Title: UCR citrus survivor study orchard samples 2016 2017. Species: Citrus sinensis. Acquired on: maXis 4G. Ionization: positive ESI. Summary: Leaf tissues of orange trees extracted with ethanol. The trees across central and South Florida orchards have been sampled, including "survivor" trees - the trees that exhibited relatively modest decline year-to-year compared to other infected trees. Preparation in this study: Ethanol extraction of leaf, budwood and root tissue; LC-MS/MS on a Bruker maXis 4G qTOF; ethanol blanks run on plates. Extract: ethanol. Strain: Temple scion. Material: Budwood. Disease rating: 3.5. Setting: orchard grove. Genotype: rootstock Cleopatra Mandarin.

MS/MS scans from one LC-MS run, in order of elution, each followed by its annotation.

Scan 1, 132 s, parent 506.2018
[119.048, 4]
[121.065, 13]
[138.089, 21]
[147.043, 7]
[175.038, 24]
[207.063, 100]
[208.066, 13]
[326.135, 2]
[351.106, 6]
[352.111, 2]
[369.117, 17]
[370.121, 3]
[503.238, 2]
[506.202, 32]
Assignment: Composition C25H32NO10+; not identified further. Estimated probability 0.98.
Peak formulas, by exact mass: 121.065 C8H9O+ | 147.043 C9H7O2+ | 175.038 C10H7O3+ | 207.063 C11H11O4+ | 351.106 C17H19O8+ | 369.117 C17H21O9+ | 506.202 C25H32NO10+ (precursor)

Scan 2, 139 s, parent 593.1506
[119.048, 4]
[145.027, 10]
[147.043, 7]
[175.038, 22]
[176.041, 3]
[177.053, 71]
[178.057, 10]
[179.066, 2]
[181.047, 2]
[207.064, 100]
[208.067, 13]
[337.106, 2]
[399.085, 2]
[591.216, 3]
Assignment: Composition C27H29O15+; not identified further. Likely class: Organooxygen compounds. Estimated probability 0.99.
Peak formulas, by exact mass: 119.048 C8H7O+ | 147.043 C9H7O2+ | 175.038 C10H7O3+ | 177.053 C10H9O3+ | 207.064 C11H11O4+

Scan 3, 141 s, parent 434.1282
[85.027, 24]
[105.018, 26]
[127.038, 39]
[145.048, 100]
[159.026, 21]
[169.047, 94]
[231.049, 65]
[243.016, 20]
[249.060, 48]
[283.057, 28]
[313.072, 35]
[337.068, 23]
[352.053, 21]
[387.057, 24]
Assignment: Composition C17H24NO12+; not identified further. Estimated probability 1.00.
Peak formulas, by exact mass: 85.027 C4H5O2+ | 105.018 C3H5O4+ | 127.038 C6H7O3+ | 145.048 C6H9O4+ | 231.049 C9H11O7+ | 249.060 C9H13O8+ | 283.057 C16H11O5+ | 352.053 C11H14NO12+

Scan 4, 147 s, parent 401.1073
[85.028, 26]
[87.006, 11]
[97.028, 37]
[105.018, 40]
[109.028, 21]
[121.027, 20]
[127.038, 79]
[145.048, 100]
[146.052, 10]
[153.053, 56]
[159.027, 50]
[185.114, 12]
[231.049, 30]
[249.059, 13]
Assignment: Likely formula C17H20O11 ([M+H]+, ion C17H21O11+). Likely class: Organooxygen compounds. Estimated probability 1.00.
Peak formulas, by exact mass: 85.028 C4H5O2+ | 97.028 C5H5O2+ | 105.018 C3H5O4+ | 109.028 C6H5O2+ | 121.027 C7H5O2+ | 127.038 C6H7O3+ | 145.048 C6H9O4+ | 159.027 C6H7O5+ | 231.049 C9H11O7+ | 249.059 C9H13O8+
Ranked candidates for C17H20O11 [M+H]+: 0.18 COC(=O)c1ccccc1OC1OC(COC(=O)CC(=O)O)C(O)C(O)C1O (in silico) | 0.82 none of these

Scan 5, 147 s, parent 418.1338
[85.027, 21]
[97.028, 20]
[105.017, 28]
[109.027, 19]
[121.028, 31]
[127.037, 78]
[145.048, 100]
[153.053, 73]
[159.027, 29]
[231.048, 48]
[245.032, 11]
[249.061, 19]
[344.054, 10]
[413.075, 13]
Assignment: Likely formula C17H20O11 ([M+NH4]+, ion C17H24NO11+). Likely class: Organooxygen compounds. Estimated probability 0.98.
Peak formulas, by exact mass: 85.027 C4H5O2+ | 97.028 C5H5O2+ | 105.017 C3H5O4+ | 109.027 C6H5O2+ | 121.028 C7H5O2+ | 145.048 C6H9O4+ | 153.053 C8H9O3+ | 159.027 C6H7O5+ | 231.048 C9H11O7+ | 249.061 C9H13O8+
Ranked candidates for C17H20O11 [M+NH4]+: 0.11 COC(=O)c1ccccc1OC1OC(COC(=O)CC(=O)O)C(O)C(O)C1O (in silico) | 0.89 none of these

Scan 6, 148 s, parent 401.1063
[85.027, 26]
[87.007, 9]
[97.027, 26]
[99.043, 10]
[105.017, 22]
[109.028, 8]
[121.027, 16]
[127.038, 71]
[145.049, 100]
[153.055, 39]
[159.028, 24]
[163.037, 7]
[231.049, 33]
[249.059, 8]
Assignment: Likely formula C17H20O11 ([M+H]+, ion C17H21O11+). Likely class: Organooxygen compounds. Estimated probability 1.00.
Peak formulas, by exact mass: 85.027 C4H5O2+ | 87.007 C3H3O3+ | 97.027 C5H5O2+ | 99.043 C5H7O2+ | 105.017 C3H5O4+ | 109.028 C6H5O2+ | 121.027 C7H5O2+ | 127.038 C6H7O3+ | 145.049 C6H9O4+ | 153.055 C8H9O3+ | 159.028 C6H7O5+ | 231.049 C9H11O7+ | 249.059 C9H13O8+
Ranked candidates for C17H20O11 [M+H]+: 0.18 COC(=O)c1ccccc1OC1OC(COC(=O)CC(=O)O)C(O)C(O)C1O (in silico) | 0.82 none of these

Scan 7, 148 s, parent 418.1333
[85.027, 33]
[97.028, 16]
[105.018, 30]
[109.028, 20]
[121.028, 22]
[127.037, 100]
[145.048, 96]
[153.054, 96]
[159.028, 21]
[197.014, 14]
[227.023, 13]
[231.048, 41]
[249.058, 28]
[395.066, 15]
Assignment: Likely formula C17H20O11 ([M+NH4]+, ion C17H24NO11+). Likely class: Organooxygen compounds. Estimated probability 0.97.
Peak formulas, by exact mass: 85.027 C4H5O2+ | 97.028 C5H5O2+ | 105.018 C3H5O4+ | 109.028 C6H5O2+ | 121.028 C7H5O2+ | 127.037 C6H7O3+ | 145.048 C6H9O4+ | 153.054 C8H9O3+ | 159.028 C6H7O5+ | 231.048 C9H11O7+
Ranked candidates for C17H20O11 [M+NH4]+: 0.11 COC(=O)c1ccccc1OC1OC(COC(=O)CC(=O)O)C(O)C(O)C1O (in silico) | 0.89 none of these

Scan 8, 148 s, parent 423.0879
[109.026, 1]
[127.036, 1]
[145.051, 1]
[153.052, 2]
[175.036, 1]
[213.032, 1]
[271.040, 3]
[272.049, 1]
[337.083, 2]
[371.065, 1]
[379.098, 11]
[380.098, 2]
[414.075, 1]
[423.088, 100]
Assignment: Likely formula C17H20O11 ([M+Na]+, ion C17H20NaO11+). Likely class: Organooxygen compounds. Estimated probability 0.93.
Peak formulas, by exact mass: 109.026 C4H6NaO2+ | 127.036 C4H8NaO3+ | 153.052 C6H10NaO3+ | 175.036 C8H8NaO3+ | 271.040 C9H12NaO8+ | 379.098 C16H20NaO9+ | 423.088 C17H20NaO11+ (precursor)
Ranked candidates for C17H20O11 [M+Na]+: 0.21 COC(=O)c1ccccc1OC1OC(COC(=O)CC(=O)O)C(O)C(O)C1O (in silico) | 0.79 none of these

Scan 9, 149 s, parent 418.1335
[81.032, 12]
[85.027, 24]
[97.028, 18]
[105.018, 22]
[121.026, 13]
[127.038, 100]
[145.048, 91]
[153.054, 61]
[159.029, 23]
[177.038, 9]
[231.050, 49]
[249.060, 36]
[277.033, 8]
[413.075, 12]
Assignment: Likely formula C17H20O11 ([M+NH4]+, ion C17H24NO11+). Likely class: Organooxygen compounds. Estimated probability 0.97.
Peak formulas, by exact mass: 85.027 C4H5O2+ | 97.028 C5H5O2+ | 105.018 C3H5O4+ | 127.038 C6H7O3+ | 145.048 C6H9O4+ | 153.054 C8H9O3+ | 159.029 C6H7O5+ | 177.038 C6H9O6+ | 231.050 C9H11O7+ | 249.060 C9H13O8+
Ranked candidates for C17H20O11 [M+NH4]+: 0.11 COC(=O)c1ccccc1OC1OC(COC(=O)CC(=O)O)C(O)C(O)C1O (in silico) | 0.89 none of these

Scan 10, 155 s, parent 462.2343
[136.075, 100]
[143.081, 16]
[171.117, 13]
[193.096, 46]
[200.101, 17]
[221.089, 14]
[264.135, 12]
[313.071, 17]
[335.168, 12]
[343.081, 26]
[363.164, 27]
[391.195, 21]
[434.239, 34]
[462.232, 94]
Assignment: Likely formula C22H31N5O6 ([M+H]+, ion C22H32N5O6+). Likely class: Carboxylic acids and derivatives. Estimated probability 0.96.
Peak formulas, by exact mass: 136.075 C8H10NO+ | 143.081 C6H11N2O2+ | 171.117 C13H15+ | 200.101 C8H14N3O3+ | 221.089 C6H13N4O5+ | 264.135 C13H18N3O3+ | 335.168 C16H23N4O4+ | 363.164 C17H23N4O5+ | 391.195 C19H27N4O5+ | 434.239 C21H32N5O5+ | 462.232 C22H32N5O6+ (precursor)

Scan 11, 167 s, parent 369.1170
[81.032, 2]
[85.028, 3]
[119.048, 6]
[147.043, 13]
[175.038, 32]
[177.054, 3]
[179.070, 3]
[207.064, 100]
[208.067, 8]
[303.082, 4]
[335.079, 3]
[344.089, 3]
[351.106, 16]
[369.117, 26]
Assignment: Composition C17H21O9+; not identified further. Likely class: Cinnamic acids and derivatives. Estimated probability 1.00.
Peak formulas, by exact mass: 119.048 C8H7O+ | 147.043 C9H7O2+ | 175.038 C10H7O3+ | 207.064 C11H11O4+ | 351.106 C17H19O8+ | 369.117 C17H21O9+ (precursor)

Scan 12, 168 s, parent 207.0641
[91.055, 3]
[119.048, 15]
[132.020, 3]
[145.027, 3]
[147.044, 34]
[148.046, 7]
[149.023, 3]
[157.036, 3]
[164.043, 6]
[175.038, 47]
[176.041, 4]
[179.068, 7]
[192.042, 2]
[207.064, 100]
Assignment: Composition C11H11O4+; not identified further. Likely class: Cinnamic acids and derivatives. Estimated probability 1.00.
Peak formulas, by exact mass: 91.055 C7H7+ | 119.048 C8H7O+ | 147.044 C9H7O2+ | 149.023 C8H5O3+ | 175.038 C10H7O3+ | 207.064 C11H11O4+ (precursor)

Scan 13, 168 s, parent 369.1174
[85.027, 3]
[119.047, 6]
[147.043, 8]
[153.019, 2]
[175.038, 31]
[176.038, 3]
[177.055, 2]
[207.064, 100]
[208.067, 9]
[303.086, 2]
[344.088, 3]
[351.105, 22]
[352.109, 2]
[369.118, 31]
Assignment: Composition C17H21O9+; not identified further. Likely class: Cinnamic acids and derivatives. Estimated probability 1.00.
Peak formulas, by exact mass: 147.043 C9H7O2+ | 175.038 C10H7O3+ | 207.064 C11H11O4+ | 351.105 C17H19O8+ | 369.118 C17H21O9+ (precursor)

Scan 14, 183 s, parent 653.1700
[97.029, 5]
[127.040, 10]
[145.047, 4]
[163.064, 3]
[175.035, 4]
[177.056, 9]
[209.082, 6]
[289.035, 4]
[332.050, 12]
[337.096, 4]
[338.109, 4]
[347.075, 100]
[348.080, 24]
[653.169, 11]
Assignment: Composition C29H33O17+; not identified further. Estimated probability 1.00.
Peak formulas, by exact mass: 97.029 C5H5O2+ | 177.056 C10H9O3+ | 209.082 C11H13O4+ | 289.035 C14H9O7+ | 337.096 C9H21O13+ | 347.075 C17H15O8+ | 653.169 C29H33O17+ (precursor)

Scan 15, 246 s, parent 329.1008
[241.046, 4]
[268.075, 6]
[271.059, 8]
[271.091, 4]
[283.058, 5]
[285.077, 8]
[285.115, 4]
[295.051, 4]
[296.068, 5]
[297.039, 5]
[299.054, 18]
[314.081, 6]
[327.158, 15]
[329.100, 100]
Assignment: Likely formula C18H16O6 ([M+H]+, ion C18H17O6+). Likely class: Flavonoids. Estimated probability 0.91.
Peak formulas, by exact mass: 271.059 C15H11O5+ | 283.058 C16H11O5+ | 285.077 C16H13O5+ | 299.054 C16H11O6+ | 329.100 C18H17O6+ (precursor)

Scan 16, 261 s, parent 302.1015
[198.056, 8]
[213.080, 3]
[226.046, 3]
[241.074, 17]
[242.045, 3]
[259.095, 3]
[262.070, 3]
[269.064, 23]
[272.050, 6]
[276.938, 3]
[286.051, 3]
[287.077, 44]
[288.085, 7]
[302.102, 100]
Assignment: Likely formula C16H15NO5 ([M+H]+, ion C16H16NO5+). Likely class: Quinolines and derivatives. Estimated probability 0.95.
Peak formulas, by exact mass: 198.056 C12H8NO2+ | 242.045 C13H8NO4+ | 259.095 C15H15O4+ | 262.070 C13H12NO5+ | 288.085 C15H14NO5+ | 302.102 C16H16NO5+ (precursor)
Ranked candidates for C16H15NO5 [M+H]+: 0.15 Citpressine I, COc1cc(O)c2c(=O)c3ccc(O)c(OC)c3n(C)c2c1 | 0.05 grandisine I, COc1cc(O)c2c(=O)c3ccc(OC)c(O)c3n(C)c2c1 | 0.80 none of these

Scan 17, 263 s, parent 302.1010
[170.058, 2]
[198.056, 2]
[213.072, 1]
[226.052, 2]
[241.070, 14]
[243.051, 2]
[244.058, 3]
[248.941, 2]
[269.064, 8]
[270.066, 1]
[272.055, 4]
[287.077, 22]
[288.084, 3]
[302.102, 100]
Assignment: Likely formula C16H15NO5 ([M+H]+, ion C16H16NO5+). Likely class: Quinolines and derivatives. Estimated probability 0.96.
Peak formulas, by exact mass: 170.058 C11H8NO+ | 198.056 C12H8NO2+ | 244.058 C13H10NO4+ | 272.055 C14H10NO5+ | 288.084 C15H14NO5+ | 302.102 C16H16NO5+ (precursor)
Ranked candidates for C16H15NO5 [M+H]+: 0.15 Citpressine I, COc1cc(O)c2c(=O)c3ccc(O)c(OC)c3n(C)c2c1 | 0.05 grandisine I, COc1cc(O)c2c(=O)c3ccc(OC)c(O)c3n(C)c2c1 | 0.80 none of these

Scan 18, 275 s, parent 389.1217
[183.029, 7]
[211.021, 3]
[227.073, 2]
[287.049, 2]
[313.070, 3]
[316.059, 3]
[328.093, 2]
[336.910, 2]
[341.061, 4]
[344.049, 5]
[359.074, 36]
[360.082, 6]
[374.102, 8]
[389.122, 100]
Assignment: Likely formula C20H20O8 ([M+H]+, ion C20H21O8+). Likely class: Flavonoids. Estimated probability 0.95.
Peak formulas, by exact mass: 183.029 C8H7O5+ | 313.070 C17H13O6+ | 359.074 C18H15O8+ | 389.122 C20H21O8+ (precursor)

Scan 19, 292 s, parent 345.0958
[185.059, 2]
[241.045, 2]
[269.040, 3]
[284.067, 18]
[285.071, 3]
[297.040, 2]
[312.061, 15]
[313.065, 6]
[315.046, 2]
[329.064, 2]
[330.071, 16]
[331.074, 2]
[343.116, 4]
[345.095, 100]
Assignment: Likely formula C18H16O7 ([M+H]+, ion C18H17O7+). Likely class: Flavonoids. Estimated probability 0.99.
Peak formulas, by exact mass: 185.059 C12H9O2+ | 297.040 C16H9O6+ | 329.064 C17H13O7+ | 345.095 C18H17O7+ (precursor)
Ranked candidates for C18H16O7 [M+H]+: 0.50 Cirsilineol, COc1cc(-c2cc(=O)c3c(O)c(OC)c(OC)cc3o2)ccc1O | 0.31 Eupatorin, COc1ccc(-c2cc(=O)c3c(O)c(OC)c(OC)cc3o2)cc1O | 0.19 none of these

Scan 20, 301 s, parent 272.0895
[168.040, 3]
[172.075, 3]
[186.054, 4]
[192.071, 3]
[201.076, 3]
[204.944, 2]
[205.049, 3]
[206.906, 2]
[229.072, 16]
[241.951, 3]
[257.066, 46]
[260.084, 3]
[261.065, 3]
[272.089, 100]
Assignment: Likely formula C15H13NO4 ([M+H]+, ion C15H14NO4+). Estimated probability 0.93.
Peak formulas, by exact mass: 172.075 C11H10NO+ | 186.054 C11H8NO2+ | 205.049 C11H9O4+ | 272.089 C15H14NO4+ (precursor)
Ranked candidates for C15H13NO4 [M+H]+: 0.10 6,8-dimethoxy-3-methyl-9H-carbazole-1,4-dione, COc1cc(OC)c2[nH]c3c(c2c1)C(=O)C(C)=CC3=O | 0.07 5,7-dimethoxy-3-methyl-9H-carbazole-1,4-dione, COc1cc(OC)c2c3c([nH]c2c1)C(=O)C=C(C)C3=O | 0.04 3,6-dimethoxy-2-methyl-9H-carbazole-1,4-dione, COC1=C(C)C(=O)c2[nH]c3ccc(OC)cc3c2C1=O | 0.03 8-hydroxy-3,7-dimethoxy-4-methylindeno[1,2-b]pyridin-5-one, COc1cc2c(cc1O)-c1ncc(OC)c(C)c1C2=O | 0.76 none of these

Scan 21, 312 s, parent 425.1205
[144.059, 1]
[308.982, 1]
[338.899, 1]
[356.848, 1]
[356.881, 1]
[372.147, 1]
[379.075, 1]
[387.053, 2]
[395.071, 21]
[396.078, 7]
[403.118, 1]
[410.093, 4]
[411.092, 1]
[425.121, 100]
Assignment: Likely formula C21H22O8 ([M+Na]+, ion C21H22NaO8+). Likely class: Flavonoids. Estimated probability 0.90.
Peak formulas, by exact mass: 379.075 C19H16NaO7+ | 395.071 C19H16NaO8+ | 425.121 C21H22NaO8+ (precursor)

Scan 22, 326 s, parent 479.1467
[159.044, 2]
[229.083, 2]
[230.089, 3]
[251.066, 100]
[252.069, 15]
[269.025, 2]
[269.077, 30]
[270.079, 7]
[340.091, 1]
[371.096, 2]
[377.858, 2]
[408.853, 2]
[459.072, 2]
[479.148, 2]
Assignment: Composition C28H24NaO6+; not identified further. Likely class: Coumarins and derivatives. Estimated probability 0.99.
Peak formulas, by exact mass: 251.066 C14H12NaO3+ | 269.077 C14H14NaO4+ | 479.148 C28H24NaO6+ (precursor)

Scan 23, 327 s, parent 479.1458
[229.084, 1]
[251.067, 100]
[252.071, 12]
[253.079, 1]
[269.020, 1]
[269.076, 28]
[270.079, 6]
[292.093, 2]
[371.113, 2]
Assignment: Composition C28H24NaO6+; not identified further. Likely class: Coumarins and derivatives. Estimated probability 0.99.
Peak formulas, by exact mass: 251.067 C14H12NaO3+ | 269.076 C14H14NaO4+

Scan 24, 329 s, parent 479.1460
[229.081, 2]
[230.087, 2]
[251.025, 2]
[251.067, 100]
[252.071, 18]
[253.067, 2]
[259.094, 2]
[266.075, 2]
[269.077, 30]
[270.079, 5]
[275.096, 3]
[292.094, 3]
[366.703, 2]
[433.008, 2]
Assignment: Composition C28H24NaO6+; not identified further. Likely class: Coumarins and derivatives. Estimated probability 0.99.
Peak formulas, by exact mass: 251.067 C14H12NaO3+ | 269.077 C14H14NaO4+

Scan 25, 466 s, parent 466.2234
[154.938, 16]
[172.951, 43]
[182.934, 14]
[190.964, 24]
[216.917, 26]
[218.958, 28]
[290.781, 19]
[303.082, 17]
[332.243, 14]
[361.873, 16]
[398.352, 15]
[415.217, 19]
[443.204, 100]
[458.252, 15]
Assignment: Unassigned.

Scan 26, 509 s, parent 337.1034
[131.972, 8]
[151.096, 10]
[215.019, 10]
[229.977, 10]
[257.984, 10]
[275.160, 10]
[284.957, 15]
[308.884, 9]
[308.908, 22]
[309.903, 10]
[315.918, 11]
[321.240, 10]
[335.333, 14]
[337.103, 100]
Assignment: Unassigned.

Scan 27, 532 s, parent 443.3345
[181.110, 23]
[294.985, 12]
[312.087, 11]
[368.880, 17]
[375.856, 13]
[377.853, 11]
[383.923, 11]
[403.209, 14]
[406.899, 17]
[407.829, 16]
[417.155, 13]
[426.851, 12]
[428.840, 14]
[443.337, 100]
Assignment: Unknown.

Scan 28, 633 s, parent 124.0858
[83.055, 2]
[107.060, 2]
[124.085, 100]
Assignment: Composition C6H10N3+; not identified further. Likely class: Diazines. Estimated probability 0.99.
Peak formulas, by exact mass: 107.060 C6H7N2+ | 124.085 C6H10N3+ (precursor)

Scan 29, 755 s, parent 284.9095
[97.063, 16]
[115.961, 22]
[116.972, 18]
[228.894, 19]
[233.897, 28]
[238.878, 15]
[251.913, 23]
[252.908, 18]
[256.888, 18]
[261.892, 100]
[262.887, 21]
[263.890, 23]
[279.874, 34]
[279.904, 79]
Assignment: No confident match or formula.

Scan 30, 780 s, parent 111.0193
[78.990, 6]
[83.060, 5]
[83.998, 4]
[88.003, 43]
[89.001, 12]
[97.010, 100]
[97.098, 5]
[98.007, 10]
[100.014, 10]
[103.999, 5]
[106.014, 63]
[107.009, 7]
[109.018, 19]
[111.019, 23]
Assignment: Not annotated.

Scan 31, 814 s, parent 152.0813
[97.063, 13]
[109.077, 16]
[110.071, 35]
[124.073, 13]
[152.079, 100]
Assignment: Likely formula C7H9N3O ([M+H]+, ion C7H10N3O+). Estimated probability 0.90.
Peak formulas, by exact mass: 109.077 C6H9N2+ | 110.071 C5H8N3+
Ranked candidates for C7H9N3O [M+H]+: 0.14 3-(1-isocyanatoethyl)-5-methyl-1H-pyrazole, Cc1cc(C(C)N=C=O)n[nH]1 | 0.03 4-(2-isocyanatoethyl)-5-methyl-1H-imidazole, Cc1[nH]cnc1CCN=C=O | 0.03 N-(5-methylpyridazin-4-yl)acetamide, CC(=O)Nc1cnncc1C | 0.80 none of these

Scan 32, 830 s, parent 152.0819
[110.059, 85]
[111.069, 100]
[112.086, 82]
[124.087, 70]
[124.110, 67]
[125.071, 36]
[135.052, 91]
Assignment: Likely formula C7H9N3O ([M+H]+, ion C7H10N3O+). Estimated probability 0.93.
Peak formulas, by exact mass: 110.059 C6H8NO+ | 124.087 C6H10N3+ | 125.071 C6H9N2O+
Ranked candidates for C7H9N3O [M+H]+: 0.12 N=C1NC(=O)CC2C=CCN12 (in silico) | 0.06 2-amino-6,7-dihydro-5H-cyclopenta[d]pyrimidin-4-ol, Nc1nc(O)c2c(n1)CCC2 | 0.06 Phenicarbazide, NC(=O)NNc1ccccc1 | 0.76 none of these

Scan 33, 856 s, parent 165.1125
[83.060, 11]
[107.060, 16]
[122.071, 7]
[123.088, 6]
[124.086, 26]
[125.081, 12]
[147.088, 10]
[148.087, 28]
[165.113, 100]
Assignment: Composition C8H13N4+; not identified further. Estimated probability 1.00.
Peak formulas, by exact mass: 83.060 C4H7N2+ | 107.060 C6H7N2+ | 122.071 C6H8N3+ | 124.086 C6H10N3+ | 125.081 C5H9N4+ | 148.087 C8H10N3+ | 165.113 C8H13N4+ (precursor)
